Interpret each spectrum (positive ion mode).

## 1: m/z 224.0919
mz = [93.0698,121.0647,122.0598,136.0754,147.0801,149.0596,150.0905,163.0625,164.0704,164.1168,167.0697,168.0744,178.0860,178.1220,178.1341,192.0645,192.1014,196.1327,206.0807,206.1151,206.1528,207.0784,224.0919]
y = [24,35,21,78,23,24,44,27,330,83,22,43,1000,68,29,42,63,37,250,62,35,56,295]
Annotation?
C11H14NO4+; most likely C11H13NO4 as [M+H]+. No structure assigned. It comes off at 4.4 min.
Peak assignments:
136.0754 C8H10NO+ (loss of C3H4O3)
150.0905 C9H12NO+ (loss of C2H2O3)
164.0704 C9H10NO2+ (loss of C2H4O2)
178.0860 C10H12NO2+ (loss of CH2O2)
192.0645 C10H10NO3+ (loss of CH4O)
206.0807 C11H12NO3+ (loss of H2O)
224.0919 precursor
Chance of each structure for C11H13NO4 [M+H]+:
CC1(C(=O)O)NCCc2cc(O)c(O)cc21 (0.10)
not listed (0.90)

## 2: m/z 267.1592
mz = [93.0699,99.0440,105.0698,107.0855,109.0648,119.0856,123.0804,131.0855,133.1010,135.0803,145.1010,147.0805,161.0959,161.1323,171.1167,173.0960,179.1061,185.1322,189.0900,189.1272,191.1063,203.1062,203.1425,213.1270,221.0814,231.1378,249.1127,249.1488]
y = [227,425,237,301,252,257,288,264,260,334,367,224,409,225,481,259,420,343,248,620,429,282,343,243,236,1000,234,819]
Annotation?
Composition C15H23O4+; not identified further. It comes off at 4.4 min.
Peak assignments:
93.0699 C7H9+ (loss of C8H14O4)
99.0440 C5H7O2+ (loss of C10H16O2)
105.0698 C8H9+ (loss of C7H14O4)
107.0855 C8H11+ (loss of C7H12O4)
109.0648 C7H9O+ (loss of C8H14O3)
119.0856 C9H11+ (loss of C6H12O4)
123.0804 C8H11O+ (loss of C7H12O3)
131.0855 C10H11+ (loss of C5H12O4)
133.1010 C10H13+ (loss of C5H10O4)
135.0803 C9H11O+ (loss of C6H12O3)
145.1010 C11H13+ (loss of C4H10O4)
147.0805 C10H11O+ (loss of C5H12O3)
161.0959 C11H13O+ (loss of C4H10O3)
161.1323 C12H17+ (loss of C3H6O4)
171.1167 C13H15+ (loss of C2H8O4)
173.0960 C12H13O+ (loss of C3H10O3)
179.1061 C11H15O2+ (loss of C4H8O2)
185.1322 C14H17+ (loss of CH6O4)
189.0900 C12H13O2+ (loss of C3H10O2)
189.1272 C13H17O+ (loss of C2H6O3)
191.1063 C12H15O2+ (loss of C3H8O2)
203.1062 C13H15O2+ (loss of C2H8O2)
203.1425 C14H19O+ (loss of CH2O2 + H2O)
213.1270 C15H17O+ (loss of 3 H2O)
231.1378 C15H19O2+ (loss of 2 H2O)
249.1488 C15H21O3+ (loss of H2O)

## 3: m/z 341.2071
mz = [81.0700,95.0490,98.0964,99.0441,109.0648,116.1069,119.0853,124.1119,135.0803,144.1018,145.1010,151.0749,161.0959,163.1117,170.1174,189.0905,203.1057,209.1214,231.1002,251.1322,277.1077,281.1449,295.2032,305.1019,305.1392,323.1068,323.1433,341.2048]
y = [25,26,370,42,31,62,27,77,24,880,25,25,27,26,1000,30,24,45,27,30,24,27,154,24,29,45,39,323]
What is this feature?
[M+H]+ of C17H28N2O5: Perindoprilat, CCCC(NC(C)C(=O)N1C(C(=O)O)CC2CCCCC21)C(=O)O, or an isomer much like it. It comes off at 4.4 min.
Peak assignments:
98.0964 C6H12N+
99.0441 C5H7O2+
116.1069 C6H14NO+
124.1119 C8H14N+
144.1018 C7H14NO2+ (loss of C10H15NO3)
170.1174 C9H16NO2+ (loss of C8H13NO3)
341.2048 precursor
Chance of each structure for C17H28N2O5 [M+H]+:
Perindoprilat, CCCC(NC(C)C(=O)N1C(C(=O)O)CC2CCCCC21)C(=O)O (0.95)
not listed (0.05)

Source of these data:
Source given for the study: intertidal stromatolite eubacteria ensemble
Mass spectrometer: Q Exactive
Preparation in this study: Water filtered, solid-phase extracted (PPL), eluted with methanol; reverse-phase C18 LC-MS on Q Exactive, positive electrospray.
Sample: material: pool water (dissolved organic matter); site: S2; method: C18 reverse phase, positive ESI, Q Exactive; setting: stromatolite barrage pool; extract: methanol (100%)
Study: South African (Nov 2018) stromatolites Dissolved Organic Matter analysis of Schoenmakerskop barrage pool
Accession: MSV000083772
